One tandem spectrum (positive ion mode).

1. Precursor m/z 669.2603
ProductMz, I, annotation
113.0592, 1.00, C6H9O2+
120.0139, 0.07, 
175.9683, 0.07, 
178.9840, 0.11, C5H3F2NO2S+•
204.9997, 0.29, 
231.0152, 0.11, 
268.9842, 0.06, 
275.0419, 0.12, C14H6F3N2O+
410.6727, 0.07, 
476.2427, 0.07, 
637.1346, 0.07, 
Assignment: Level 4: C36H39F3N2O5S | [M+H]+. Observed at 13.8 min.

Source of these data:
Organism: Sorghum bicolor
Acquired on: Orbitrap Fusion
Preparation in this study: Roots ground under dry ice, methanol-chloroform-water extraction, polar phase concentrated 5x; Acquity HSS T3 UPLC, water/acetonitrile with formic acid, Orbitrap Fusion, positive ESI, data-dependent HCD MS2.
Sample: strain: accession PI29; material: root; method: HSS T3 reversed-phase LC, positive ESI, Orbitrap Fusion
Study: Sorghum Root Metabolomics
Repository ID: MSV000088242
